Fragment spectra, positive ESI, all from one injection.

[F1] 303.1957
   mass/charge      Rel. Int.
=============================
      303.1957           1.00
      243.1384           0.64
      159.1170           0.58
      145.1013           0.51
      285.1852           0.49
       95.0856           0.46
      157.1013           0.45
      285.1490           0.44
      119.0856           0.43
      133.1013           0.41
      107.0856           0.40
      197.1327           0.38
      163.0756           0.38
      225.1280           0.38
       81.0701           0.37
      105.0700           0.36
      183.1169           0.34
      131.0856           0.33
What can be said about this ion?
Main product ions: 285.1852 C19H25O2+, 243.1384 C16H19O2+, 159.1170 C12H15+, 157.1013 C12H13+, 119.0856 C9H11+, 95.0856 C7H11+. Composition C19H27O3+; not identified further. Retention time: 491 s.

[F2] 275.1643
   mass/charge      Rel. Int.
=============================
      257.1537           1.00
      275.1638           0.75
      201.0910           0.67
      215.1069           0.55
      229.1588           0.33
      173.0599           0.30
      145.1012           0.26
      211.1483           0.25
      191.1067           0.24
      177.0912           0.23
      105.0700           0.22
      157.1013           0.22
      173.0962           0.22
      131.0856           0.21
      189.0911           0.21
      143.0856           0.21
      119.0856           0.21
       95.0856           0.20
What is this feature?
Peaks explained: 257.1537 C17H21O2+, 229.1588 C16H21O+, 215.1069 C14H15O2+, 211.1483 C16H19+, 201.0910 C13H13O2+, 173.0599 C11H9O2+. Composition C17H23O3+; not identified further. Retention time: 490 s.

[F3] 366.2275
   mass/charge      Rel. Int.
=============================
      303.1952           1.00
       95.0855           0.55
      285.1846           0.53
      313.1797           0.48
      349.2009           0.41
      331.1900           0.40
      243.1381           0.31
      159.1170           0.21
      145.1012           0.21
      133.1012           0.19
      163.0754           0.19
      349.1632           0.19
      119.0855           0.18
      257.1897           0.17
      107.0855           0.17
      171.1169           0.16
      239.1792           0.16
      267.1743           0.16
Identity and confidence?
Fragments: 303.1952 C19H27O3+, 95.0855 C7H11+. C20H32NO5+; most likely C20H28O5 as [M+NH4]+. No structure assigned. Retention time: 490 s.

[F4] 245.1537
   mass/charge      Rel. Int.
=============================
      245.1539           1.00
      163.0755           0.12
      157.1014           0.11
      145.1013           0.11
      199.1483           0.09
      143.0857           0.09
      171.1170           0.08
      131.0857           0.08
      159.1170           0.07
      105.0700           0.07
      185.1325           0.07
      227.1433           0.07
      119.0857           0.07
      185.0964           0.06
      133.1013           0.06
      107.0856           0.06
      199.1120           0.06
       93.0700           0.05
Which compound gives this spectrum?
Assigned ions: 199.1483 C15H19+, 171.1170 C13H15+, 163.0755 C10H11O2+, 157.1014 C12H13+, 143.0857 C11H11+, 131.0857 C10H11+. Composition C16H21O2+; not identified further. Retention time: 493 s.

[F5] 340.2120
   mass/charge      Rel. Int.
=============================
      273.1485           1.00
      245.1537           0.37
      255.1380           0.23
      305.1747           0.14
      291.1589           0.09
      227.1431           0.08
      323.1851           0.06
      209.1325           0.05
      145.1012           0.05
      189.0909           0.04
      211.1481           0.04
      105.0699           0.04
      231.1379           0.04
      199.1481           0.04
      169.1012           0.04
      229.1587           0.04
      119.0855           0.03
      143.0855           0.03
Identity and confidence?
Fragment formulas: 305.1747 C18H25O4+, 273.1485 C17H21O3+, 255.1380 C17H19O2+, 245.1537 C16H21O2+. Composition C18H30NO5+; not identified further. Retention time: 493 s.

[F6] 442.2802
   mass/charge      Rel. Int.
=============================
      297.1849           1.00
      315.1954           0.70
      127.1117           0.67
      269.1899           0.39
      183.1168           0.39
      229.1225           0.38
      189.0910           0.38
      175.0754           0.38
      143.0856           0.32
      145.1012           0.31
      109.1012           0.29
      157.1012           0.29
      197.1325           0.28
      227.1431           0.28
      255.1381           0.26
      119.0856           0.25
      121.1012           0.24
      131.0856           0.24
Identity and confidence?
Fragments: 315.1954 C20H27O3+, 297.1849 C20H25O2+, 127.1117 C8H15O+. C23H40NO7+; most likely C23H36O7 as [M+NH4]+. No structure assigned. Retention time: 490 s.

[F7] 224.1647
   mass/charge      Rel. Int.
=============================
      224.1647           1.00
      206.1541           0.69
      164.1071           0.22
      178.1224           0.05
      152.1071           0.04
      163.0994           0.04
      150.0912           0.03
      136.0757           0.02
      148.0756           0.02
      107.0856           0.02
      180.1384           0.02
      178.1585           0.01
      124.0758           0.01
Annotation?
Assigned ions: 206.1541 C13H20NO+, 178.1224 C11H16NO+, 164.1071 C10H14NO+. C13H22NO2+; most likely C13H21NO2 as [M+H]+. No structure assigned. Retention time: 488 s.

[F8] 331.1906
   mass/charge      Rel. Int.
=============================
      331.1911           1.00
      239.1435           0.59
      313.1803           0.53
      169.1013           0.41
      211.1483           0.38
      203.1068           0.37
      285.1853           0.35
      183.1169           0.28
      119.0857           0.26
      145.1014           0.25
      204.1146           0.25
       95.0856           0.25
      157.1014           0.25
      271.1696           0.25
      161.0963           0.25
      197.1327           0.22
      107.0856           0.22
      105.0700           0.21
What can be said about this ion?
Fragments: 313.1803 C20H25O3+, 239.1435 C17H19O+. Composition C20H27O4+; not identified further. Co-elutes with F3, which gives this ion as a fragment: possibly formed in the source. Retention time: 489 s.

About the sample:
Source given for the study: environmental samples
MS platform: Q Exactive
Study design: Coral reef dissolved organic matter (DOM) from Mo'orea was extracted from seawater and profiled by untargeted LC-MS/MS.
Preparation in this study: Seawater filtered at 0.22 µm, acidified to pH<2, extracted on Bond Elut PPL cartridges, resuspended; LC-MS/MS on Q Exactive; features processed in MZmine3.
Method: Q Exactive LC-MS/MS, PPL extract
Material: seawater DOM (PPL extract)
Setting: coral reef, Mo'orea
Project: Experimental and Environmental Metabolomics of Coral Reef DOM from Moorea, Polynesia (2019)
